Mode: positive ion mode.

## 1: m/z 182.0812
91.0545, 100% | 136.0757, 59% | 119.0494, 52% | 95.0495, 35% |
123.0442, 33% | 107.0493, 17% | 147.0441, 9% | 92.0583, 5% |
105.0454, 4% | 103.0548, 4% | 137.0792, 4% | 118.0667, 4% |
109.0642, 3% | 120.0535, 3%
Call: Tyrosine, C9H11NO3, [M+H]+, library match (level 2). SMILES NC(Cc1ccc(O)cc1)C(=O)O Alternative with the same formula: 3-Hydroxyphenylalanine (NC(Cc1cccc(O)c1)C(=O)O). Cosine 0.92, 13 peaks. tR 0.3 min.
Peaks: m/z 91.0545 C7H7+ (C2H5NO3 lost); m/z 95.0495 C6H7O+ (C3H5NO2 lost); m/z 103.0548 C8H7+ (CH5NO3 lost); m/z 107.0493 C7H7O+ (C2H5NO2 lost); m/z 109.0642 C7H9O+ (C2H3NO2 lost); m/z 119.0494 C8H7O+ (CH5NO2 lost); m/z 123.0442 C7H7O2+ (C2H5NO lost); m/z 136.0757 C8H10NO+ (CH2O2 lost); m/z 147.0441 C9H7O2+ (H2O + NH3 lost)

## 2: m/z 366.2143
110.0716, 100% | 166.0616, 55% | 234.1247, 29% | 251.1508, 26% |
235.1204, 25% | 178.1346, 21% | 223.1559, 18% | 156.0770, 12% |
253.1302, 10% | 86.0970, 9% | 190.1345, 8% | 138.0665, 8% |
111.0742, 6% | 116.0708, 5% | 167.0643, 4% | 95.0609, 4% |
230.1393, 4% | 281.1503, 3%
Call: Ion C17H28N5O4+, likely [M+H]+ of C17H27N5O4; structure open. tR 0.4 min.
Peaks: m/z 86.0970 C5H12N+; m/z 110.0716 C5H8N3+; m/z 116.0708 C5H10NO2+; m/z 138.0665 C6H8N3O+; m/z 156.0770 C6H10N3O2+; m/z 166.0616 C7H8N3O2+; m/z 178.1346 C10H16N3+ (C7H12N2O4 lost); m/z 190.1345 C11H16N3+ (C6H12N2O4 lost); m/z 223.1559 C11H19N4O+ (C6H9NO3 lost); m/z 234.1247 C12H16N3O2+ (C5H12N2O2 lost); m/z 235.1204 C11H15N4O2+ (C6H13NO2 lost); m/z 251.1508 C12H19N4O2+ (C5H9NO2 lost); m/z 253.1302 C11H17N4O3+ (C6H11NO lost)
Chance of each structure for C17H27N5O4 [M+H]+: CC(C)CC(N)C(=O)NC(Cc1cnc[nH]1)C(=O)N1CCCC1C(=O)O (47%); CCC(C)C(N)C(=O)NC(Cc1cnc[nH]1)C(=O)N1CCCC1C(=O)O (11%); not listed (42%)

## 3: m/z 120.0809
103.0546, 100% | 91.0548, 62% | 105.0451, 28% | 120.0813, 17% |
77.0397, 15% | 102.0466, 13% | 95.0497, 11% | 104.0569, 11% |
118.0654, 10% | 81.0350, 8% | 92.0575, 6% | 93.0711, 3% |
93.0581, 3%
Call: Ion formula C8H10N+; adduct and structure open. Possibly formed in the source. tR 0.5 min.
Peaks: m/z 77.0397 C6H5+ (C2H5N lost); m/z 91.0548 C7H7+ (CH3N lost); m/z 102.0466 C8H6+•; m/z 103.0546 C8H7+ (NH3 lost); m/z 120.0813 precursor

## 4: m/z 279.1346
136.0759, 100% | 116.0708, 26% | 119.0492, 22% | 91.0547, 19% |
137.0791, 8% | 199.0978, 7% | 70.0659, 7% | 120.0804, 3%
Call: [M+H]+ of C14H18N2O4. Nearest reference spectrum tyrosyl-proline, c1cc(CC(N)C(=O)N2CCCC2C(=O)O)ccc1O; the fit is partial, so an isomer is as likely. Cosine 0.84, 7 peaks. tR 0.6 min.
Peaks: m/z 70.0659 C4H8N+; m/z 91.0547 C7H7+ (C7H12N2O4 lost); m/z 116.0708 C5H10NO2+ (C9H9NO2 lost); m/z 119.0492 C8H7O+ (C6H12N2O3 lost); m/z 136.0759 C8H10NO+ (C6H9NO3 lost)

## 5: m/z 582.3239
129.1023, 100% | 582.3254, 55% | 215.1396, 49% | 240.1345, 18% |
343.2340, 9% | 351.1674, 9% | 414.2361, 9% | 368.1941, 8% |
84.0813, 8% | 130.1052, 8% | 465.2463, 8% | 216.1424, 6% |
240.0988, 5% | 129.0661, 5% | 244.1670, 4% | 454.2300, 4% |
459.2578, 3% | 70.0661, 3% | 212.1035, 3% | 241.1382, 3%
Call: Ion C26H44N7O8+, likely [M+H]+ of C26H43N7O8; structure open. Likely class: Polypeptides. tR 0.7 min.
Peaks: m/z 84.0813 C5H10N+; m/z 129.0661 C5H9N2O2+; m/z 215.1396 C10H19N2O3+; m/z 240.1345 C11H18N3O3+; m/z 244.1670 C11H22N3O3+; m/z 343.2340 C16H31N4O4+; m/z 351.1674 C16H23N4O5+; m/z 368.1941 C16H26N5O5+; m/z 414.2361 C18H32N5O6+ (C8H12N2O2 lost); m/z 454.2300 C20H32N5O7+ (C6H12N2O lost); m/z 465.2463 C21H33N6O6+ (C5H11NO2 lost); m/z 582.3254 precursor

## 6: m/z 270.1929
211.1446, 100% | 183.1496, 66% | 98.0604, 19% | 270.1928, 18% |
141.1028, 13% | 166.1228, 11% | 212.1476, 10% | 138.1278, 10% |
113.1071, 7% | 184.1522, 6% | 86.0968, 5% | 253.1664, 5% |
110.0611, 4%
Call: Ion C12H24N5O2+, likely [M+H]+ of C12H23N5O2; structure open. tR 0.8 min.
Peaks: m/z 86.0968 C5H12N+ (C7H12N4O2 lost); m/z 98.0604 C5H8NO+ (C7H16N4O lost); m/z 113.1071 C6H13N2+ (C6H11N3O2 lost); m/z 138.1278 C9H16N+ (C3H8N4O2 lost); m/z 141.1028 C7H13N2O+ (C5H11N3O lost); m/z 166.1228 C10H16NO+ (C2H8N4O lost); m/z 183.1496 C10H19N2O+ (C2H5N3O lost); m/z 211.1446 C11H19N2O2+ (CH5N3 lost); m/z 253.1664 C12H21N4O2+ (NH3 lost); m/z 270.1928 precursor
Chance of each structure for C12H23N5O2 [M+H]+: cyclo(L-Leu-Arg), CC(C)CC1NC(=O)C(CCCNC(=N)N)NC1=O (44%); CCC(C)C1NC(=O)C(CCCNC(=N)N)NC1=O (in silico) (7%); not listed (49%)

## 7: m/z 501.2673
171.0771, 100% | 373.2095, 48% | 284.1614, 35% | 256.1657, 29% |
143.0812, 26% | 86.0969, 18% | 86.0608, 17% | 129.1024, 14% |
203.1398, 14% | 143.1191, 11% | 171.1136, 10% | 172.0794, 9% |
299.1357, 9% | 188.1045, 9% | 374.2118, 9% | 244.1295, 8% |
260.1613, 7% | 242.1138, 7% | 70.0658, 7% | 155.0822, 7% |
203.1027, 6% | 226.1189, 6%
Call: Ion C21H37N6O8+, likely [M+H]+ of C21H36N6O8; structure open. tR 1.1 min.
Peaks: m/z 70.0658 C4H8N+; m/z 86.0608 C4H8NO+; m/z 86.0969 C5H12N+; m/z 143.0812 C6H11N2O2+; m/z 143.1191 C7H15N2O+; m/z 155.0822 C7H11N2O2+; m/z 171.0771 C7H11N2O3+; m/z 171.1136 C8H15N2O2+; m/z 203.1027 C8H15N2O4+; m/z 203.1398 C9H19N2O3+; m/z 226.1189 C10H16N3O3+; m/z 242.1138 C10H16N3O4+; m/z 244.1295 C10H18N3O4+; m/z 256.1657 C12H22N3O3+; m/z 260.1613 C11H22N3O4+; m/z 284.1614 C13H22N3O4+; m/z 299.1357 C12H19N4O5+; m/z 373.2095 C16H29N4O6+ (C5H8N2O2 lost)
Chance of each structure for C21H36N6O8 [M+H]+: CCC(C)C(NC(=O)CNC(=O)C1CC(O)CN1C(=O)C(C)NC(=O)CN)C(=O)NC(C)C(=O)O (in silico) (11%); not listed (89%)

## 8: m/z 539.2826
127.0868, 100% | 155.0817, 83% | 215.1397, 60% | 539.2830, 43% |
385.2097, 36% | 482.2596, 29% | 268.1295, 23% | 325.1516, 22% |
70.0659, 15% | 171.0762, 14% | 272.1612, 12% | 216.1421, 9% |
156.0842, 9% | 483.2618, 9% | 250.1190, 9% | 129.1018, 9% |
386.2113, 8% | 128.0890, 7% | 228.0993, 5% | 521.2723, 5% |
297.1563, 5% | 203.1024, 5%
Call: Ion C24H39N6O8+, likely [M+H]+ of C24H38N6O8; structure open. tR 1.3 min.
Peaks: m/z 70.0659 C4H8N+; m/z 127.0868 C6H11N2O+; m/z 155.0817 C7H11N2O2+; m/z 171.0762 C7H11N2O3+; m/z 203.1024 C8H15N2O4+; m/z 215.1397 C10H19N2O3+; m/z 250.1190 C12H16N3O3+; m/z 268.1295 C12H18N3O4+; m/z 272.1612 C12H22N3O4+; m/z 325.1516 C14H21N4O5+; m/z 385.2097 C17H29N4O6+ (C7H10N2O2 lost); m/z 482.2596 C22H36N5O7+ (C2H3NO lost); m/z 521.2723 C24H37N6O7+ (H2O lost); m/z 539.2830 precursor
Chance of each structure for C24H38N6O8 [M+H]+: CC(C)C(NC(=O)C1CCCN1C(=O)CNC(=O)C1CC(O)CN1C(=O)C1CCCN1C(=O)CN)C(=O)O (in silico) (21%); not listed (79%)

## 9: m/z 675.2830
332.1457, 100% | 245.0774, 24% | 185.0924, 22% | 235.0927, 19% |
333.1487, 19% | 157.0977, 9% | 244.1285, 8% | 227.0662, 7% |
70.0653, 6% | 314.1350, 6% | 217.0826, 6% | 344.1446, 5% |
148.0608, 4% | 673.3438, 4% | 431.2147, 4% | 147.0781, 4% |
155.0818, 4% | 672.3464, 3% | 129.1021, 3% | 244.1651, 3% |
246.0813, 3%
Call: Ion C27H43N6O14+, likely [M+H]+ of C27H42N6O14; structure open. tR 1.3 min.
Peaks: m/z 70.0653 C4H8N+; m/z 148.0608 C5H10NO4+; m/z 157.0977 C7H13N2O2+; m/z 185.0924 C8H13N2O3+; m/z 217.0826 C8H13N2O5+; m/z 227.0662 C9H11N2O5+; m/z 235.0927 C8H15N2O6+; m/z 245.0774 C9H13N2O6+; m/z 314.1350 C13H20N3O6+

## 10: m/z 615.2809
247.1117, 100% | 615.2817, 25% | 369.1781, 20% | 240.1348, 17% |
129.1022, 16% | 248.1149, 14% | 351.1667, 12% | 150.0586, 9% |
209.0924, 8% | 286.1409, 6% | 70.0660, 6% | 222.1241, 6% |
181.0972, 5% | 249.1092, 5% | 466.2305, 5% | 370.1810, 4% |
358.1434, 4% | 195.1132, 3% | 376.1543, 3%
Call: Ion C26H43N6O9S+, likely [M+H]+ of C26H42N6O9S; structure open. tR 1.6 min.
Peaks: m/z 70.0660 C4H8N+; m/z 150.0586 C5H12NO2S+; m/z 181.0972 C9H13N2O2+; m/z 209.0924 C10H13N2O3+; m/z 222.1241 C11H16N3O2+; m/z 240.1348 C11H18N3O3+; m/z 286.1409 C12H20N3O5+; m/z 369.1781 C16H25N4O6+; m/z 466.2305 C21H32N5O7+ (C5H11NO2S lost); m/z 615.2817 precursor
Chance of each structure for C26H42N6O9S [M+H]+: CSCCC(NC(=O)C1CCCN1C(=O)C(CCC(=O)O)NC(=O)C(CCCCN)NC(=O)C1CCC(=O)N1)C(=O)O (in silico) (21%); not listed (79%)

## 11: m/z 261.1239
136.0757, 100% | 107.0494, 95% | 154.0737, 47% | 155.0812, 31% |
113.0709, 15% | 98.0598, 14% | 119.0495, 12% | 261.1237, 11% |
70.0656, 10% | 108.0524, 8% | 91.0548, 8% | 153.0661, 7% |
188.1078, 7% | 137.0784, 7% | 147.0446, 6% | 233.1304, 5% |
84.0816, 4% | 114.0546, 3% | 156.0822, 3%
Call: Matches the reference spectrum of cyclo(tyrosyl-prolyl). Formula C14H16N2O3, ion [M+H]+, structure O=C1C(Cc2ccc(O)cc2)N=C(O)C2CCCN12. Regioisomers cannot be ruled out by MS2. tR 1.6 min.
Peaks: m/z 70.0656 C4H8N+ pyrrolinium (proline/pyrrolidine immonium); m/z 91.0548 C7H7+ benzyl/tropylium; m/z 98.0598 C5H8NO+ (C9H9NO2 lost); m/z 107.0494 C7H7O+ hydroxybenzyl; m/z 113.0709 C5H9N2O+ (C9H8O2 lost); m/z 114.0546 C5H8NO2+ (C9H9NO lost); m/z 119.0495 C8H7O+ (C6H10N2O2 lost); m/z 136.0757 C8H10NO+ tyrosine immonium; m/z 147.0446 C9H7O2+ (C5H10N2O lost); m/z 153.0661 C7H9N2O2+ from *C1N=C(O)C2CCCN2C1=O; m/z 154.0737 C7H10N2O2+•; m/z 155.0812 C7H11N2O2+ from *C1N=C(O)C2CCCN2C1=O; m/z 188.1078 C12H14NO+ (C2H3NO2 lost); m/z 261.1237 precursor

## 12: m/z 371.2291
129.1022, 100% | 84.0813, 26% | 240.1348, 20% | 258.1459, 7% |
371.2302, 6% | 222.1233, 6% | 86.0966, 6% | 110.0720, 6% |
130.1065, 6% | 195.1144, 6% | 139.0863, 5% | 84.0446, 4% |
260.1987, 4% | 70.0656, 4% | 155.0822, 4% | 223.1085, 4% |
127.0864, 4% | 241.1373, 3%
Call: Ion formula C17H31N4O5+; adduct and structure open. tR 1.8 min.
Peaks: m/z 70.0656 C4H8N+; m/z 84.0446 C4H6NO+; m/z 84.0813 C5H10N+; m/z 86.0966 C5H12N+; m/z 110.0720 C5H8N3+; m/z 139.0863 C7H11N2O+; m/z 155.0822 C7H11N2O2+; m/z 222.1233 C11H16N3O2+ (C6H15NO3 lost); m/z 240.1348 C11H18N3O3+ (C6H13NO2 lost); m/z 258.1459 C11H20N3O4+ (C6H11NO lost); m/z 371.2302 precursor
Chance of each structure: Glu-Lys-Leu, CC(C)CC(NC(=O)C(CCCCN)NC(=O)C(N)CCC(=O)O)C(=O)O as [M+H-H2O]+ (6%); CC(C)CC(NC(=O)C(CCCCN)NC(=O)C1CCC(=O)N1)C(=O)O as [M+H]+ (in silico) (4%); Glu-Lys-Ile, CCC(C)C(NC(=O)C(CCCCN)NC(=O)C(N)CCC(=O)O)C(=O)O as [M+H-H2O]+ (4%); not listed (86%)

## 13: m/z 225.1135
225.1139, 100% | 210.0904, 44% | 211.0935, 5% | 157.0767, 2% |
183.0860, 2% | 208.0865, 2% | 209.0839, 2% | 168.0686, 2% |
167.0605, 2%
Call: [M+H]+ of PHIP (C13H12N4); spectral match. Cn1c(N)nc2ncc(-c3ccccc3)cc21. tR 2.9 min.
Peaks: m/z 157.0767 C10H9N2+ (C3H4N2 lost); m/z 167.0605 C11H7N2+ (C2H6N2 lost); m/z 208.0865 C13H10N3+ (NH3 lost); m/z 210.0904 C12H10N4+•; m/z 225.1139 precursor

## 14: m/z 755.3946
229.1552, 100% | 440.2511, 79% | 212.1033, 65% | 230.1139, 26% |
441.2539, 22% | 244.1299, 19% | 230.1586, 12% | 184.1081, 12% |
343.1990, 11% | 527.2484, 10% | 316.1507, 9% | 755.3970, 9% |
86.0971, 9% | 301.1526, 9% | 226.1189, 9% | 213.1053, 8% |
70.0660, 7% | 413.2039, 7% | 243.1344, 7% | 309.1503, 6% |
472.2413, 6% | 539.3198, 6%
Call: Ion C33H55N8O12+, likely [M+H]+ of C33H54N8O12; structure open. tR 2.9 min.
Peaks: m/z 70.0660 C4H8N+; m/z 86.0971 C5H12N+; m/z 184.1081 C8H14N3O2+; m/z 212.1033 C9H14N3O3+; m/z 226.1189 C10H16N3O3+; m/z 229.1552 C11H21N2O3+; m/z 230.1139 C9H16N3O4+; m/z 243.1344 C11H19N2O4+; m/z 309.1503 C20H21O3+; m/z 755.3970 precursor

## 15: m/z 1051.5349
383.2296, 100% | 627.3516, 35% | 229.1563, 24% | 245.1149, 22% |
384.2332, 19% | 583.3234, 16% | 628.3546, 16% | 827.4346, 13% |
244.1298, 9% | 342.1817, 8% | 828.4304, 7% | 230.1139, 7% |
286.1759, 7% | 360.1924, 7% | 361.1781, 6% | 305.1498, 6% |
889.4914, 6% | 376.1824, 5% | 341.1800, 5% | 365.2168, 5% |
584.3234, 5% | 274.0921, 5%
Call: Not annotated. tR 3.5 min.

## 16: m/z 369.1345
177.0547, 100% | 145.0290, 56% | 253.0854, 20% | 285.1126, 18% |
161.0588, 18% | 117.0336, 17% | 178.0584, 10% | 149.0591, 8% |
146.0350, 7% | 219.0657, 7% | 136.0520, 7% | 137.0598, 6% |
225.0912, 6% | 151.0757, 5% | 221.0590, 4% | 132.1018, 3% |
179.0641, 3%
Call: C21H20O6, seen as [M+H]+. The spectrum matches curcumin, COc1cc(C=CC(=O)CC(=O)C=Cc2ccc(O)c(OC)c2)ccc1O (MSI level 2). Alternative with the same formula: COc1cc(C=CC(=O)C=C(O)C=Cc2ccc(O)c(OC)c2)ccc1O. tR 3.8 min.
Peaks: m/z 117.0336 C8H5O+; m/z 137.0598 C8H9O2+; m/z 145.0290 C9H5O2+; m/z 149.0591 C9H9O2+; m/z 151.0757 C9H11O2+; m/z 177.0547 C10H9O3+ (C11H12O3 lost); m/z 219.0657 C12H11O4+ (C9H10O2 lost); m/z 225.0912 C15H13O2+ (C6H8O4 lost); m/z 253.0854 C16H13O3+ (C5H8O3 lost); m/z 285.1126 C17H17O4+ (C4H4O2 lost)

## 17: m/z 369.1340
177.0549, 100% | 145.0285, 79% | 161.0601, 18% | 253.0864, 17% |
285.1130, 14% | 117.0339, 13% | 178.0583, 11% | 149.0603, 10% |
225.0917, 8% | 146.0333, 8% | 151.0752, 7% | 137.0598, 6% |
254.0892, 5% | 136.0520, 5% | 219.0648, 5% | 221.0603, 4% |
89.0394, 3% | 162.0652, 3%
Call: [M+H]+, C21H20O6, COc1cc(C=CC(=O)CC(=O)C=Cc2ccc(O)c(OC)c2)ccc1O, curcumin [level 2] Could also be COc1cc(C=CC(=O)C=C(O)C=Cc2ccc(O)c(OC)c2)ccc1O. tR 4.4 min.
Peaks: m/z 89.0394 C7H5+; m/z 117.0339 C8H5O+; m/z 137.0598 C8H9O2+; m/z 145.0285 C9H5O2+; m/z 149.0603 C9H9O2+; m/z 151.0752 C9H11O2+; m/z 161.0601 C10H9O2+; m/z 177.0549 C10H9O3+ (C11H12O3 lost); m/z 219.0648 C12H11O4+ (C9H10O2 lost); m/z 221.0603 C15H9O2+ (C6H12O4 lost); m/z 225.0917 C15H13O2+ (C6H8O4 lost); m/z 253.0864 C16H13O3+ (C5H8O3 lost); m/z 285.1130 C17H17O4+ (C4H4O2 lost)

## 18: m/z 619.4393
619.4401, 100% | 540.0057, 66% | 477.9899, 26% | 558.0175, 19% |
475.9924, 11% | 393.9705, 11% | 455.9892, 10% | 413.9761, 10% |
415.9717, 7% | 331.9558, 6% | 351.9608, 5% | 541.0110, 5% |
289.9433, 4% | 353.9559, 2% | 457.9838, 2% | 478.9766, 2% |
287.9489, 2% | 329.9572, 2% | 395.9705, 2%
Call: No confident match or formula. tR 5.7 min.

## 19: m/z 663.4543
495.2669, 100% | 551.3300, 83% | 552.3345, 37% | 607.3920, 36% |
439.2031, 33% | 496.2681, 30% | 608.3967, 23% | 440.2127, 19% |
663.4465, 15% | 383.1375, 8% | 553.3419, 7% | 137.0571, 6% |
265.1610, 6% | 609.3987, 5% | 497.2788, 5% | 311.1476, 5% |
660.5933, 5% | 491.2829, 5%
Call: Neutral formula C42H63O4P ([M+H]+); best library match Tris(2,4-di-tert-butylphenyl)phosphate, SMILES CC(C)(C)c1ccc(OP(=O)(Oc2ccc(C(C)(C)C)cc2C(C)(C)C)Oc2ccc(C(C)(C)C)cc2C(C)(C)C)c(C(C)(C)C)c1. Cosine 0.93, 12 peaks. tR 8.2 min.
Peaks: m/z 439.2031 C26H32O4P+; m/z 440.2127 C26H33O4P+•; m/z 495.2669 C30H40O4P+ (C12H24 lost); m/z 551.3300 C34H48O4P+ (C8H16 lost); m/z 607.3920 C38H56O4P+ (C4H8 lost)

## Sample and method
Instrument: impact HD
Medium: diluted BHI
Time: 48 h
Extract: methanol-water (1:1)
Setting: anaerobic
Treatment: reference chemical compound mix
Run type: medium control
Material: culture medium
Dataset: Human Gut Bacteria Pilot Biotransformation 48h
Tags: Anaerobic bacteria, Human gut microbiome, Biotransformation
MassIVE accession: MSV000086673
